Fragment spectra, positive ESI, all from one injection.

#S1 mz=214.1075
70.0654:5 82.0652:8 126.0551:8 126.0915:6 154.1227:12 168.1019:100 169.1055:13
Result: Ion C10H16NO4+, likely [M+H]+ of C10H15NO4; structure open. (p = 0.98). Observed at 2.3 min.
Structure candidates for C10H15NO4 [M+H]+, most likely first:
kainic acid, C=C(C)C1CNC(C(=O)O)C1CC(=O)O, p=0.07
2-(2,5-dihydroxypyrrol-1-yl)-4-methylpentanoic acid, CC(C)CC(C(=O)O)n1c(O)ccc1O, p=0.07
CC1(C)OC(=O)CC2C(C(=O)O)NCC21, p=0.05
4-methyl-2-(prop-2-ynoxycarbonylamino)pentanoic acid, C#CCOC(=O)NC(CC(C)C)C(=O)O, p=0.03
something else, p=0.78
Peak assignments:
70.0654 = C4H8N+
82.0652 = C5H8N+
126.0551 = C6H8NO2+
126.0915 = C7H12NO+
168.1019 = C9H14NO2+

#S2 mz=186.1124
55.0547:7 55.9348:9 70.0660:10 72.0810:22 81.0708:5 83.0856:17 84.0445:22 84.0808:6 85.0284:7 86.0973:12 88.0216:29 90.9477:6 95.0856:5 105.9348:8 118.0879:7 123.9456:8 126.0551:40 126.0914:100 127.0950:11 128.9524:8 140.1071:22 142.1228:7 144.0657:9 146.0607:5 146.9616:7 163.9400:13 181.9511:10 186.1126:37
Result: Ion formula C9H16NO3+; adduct and structure open. (p = 0.91). Observed at 2.4 min.
Peak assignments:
55.0547 = C4H7+
70.0660 = C4H8N+
72.0810 = C4H10N+
81.0708 = C6H9+
83.0856 = C6H11+
84.0445 = C4H6NO+
84.0808 = C5H10N+
85.0284 = C4H5O2+
86.0973 = C5H12N+
95.0856 = C7H11+
126.0551 = C6H8NO2+
126.0914 = C7H12NO+
140.1071 = C8H14NO+
142.1228 = C8H16NO+
144.0657 = C6H10NO3+
186.1126 = C9H16NO3+ (precursor)

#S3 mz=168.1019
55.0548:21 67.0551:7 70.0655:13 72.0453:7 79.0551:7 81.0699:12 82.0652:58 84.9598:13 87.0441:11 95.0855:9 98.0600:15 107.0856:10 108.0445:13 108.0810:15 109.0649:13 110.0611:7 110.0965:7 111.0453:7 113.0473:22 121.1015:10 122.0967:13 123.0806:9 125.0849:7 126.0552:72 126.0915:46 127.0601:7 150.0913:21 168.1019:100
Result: Ion formula C9H14NO2+; adduct and structure open. (p = 0.92). Observed at 2.3 min.
Peak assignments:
55.0548 = C4H7+
67.0551 = C5H7+
70.0655 = C4H8N+
72.0453 = C3H6NO+
79.0551 = C6H7+
81.0699 = C6H9+
82.0652 = C5H8N+
87.0441 = C4H7O2+
95.0855 = C7H11+
98.0600 = C5H8NO+
107.0856 = C8H11+
108.0445 = C6H6NO+
108.0810 = C7H10N+
109.0649 = C7H9O+
110.0611 = C6H8NO+
110.0965 = C7H12N+
122.0967 = C8H12N+
123.0806 = C8H11O+
126.0552 = C6H8NO2+
126.0915 = C7H12NO+
150.0913 = C9H12NO+
168.1019 = C9H14NO2+ (precursor)

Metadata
Sample origin: Mus musculus
Mass spectrometer: Q-Exactive
Preparation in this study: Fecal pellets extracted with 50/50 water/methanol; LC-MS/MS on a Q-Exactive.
Extract: 50/50 water/methanol
Material: feces
Dose: 8 weeks
Setting: On counter
Medium: high-fat diet
Latitude and longitude as deposited: 32.84 N, 117.26 W
Time: collection 11
Genotype: LDLR knockout
Cage: 4
Treatment: room air control
Data set: Mouse Fecal Metabolites
Keywords: Mouse, Fecal, Feces
MassIVE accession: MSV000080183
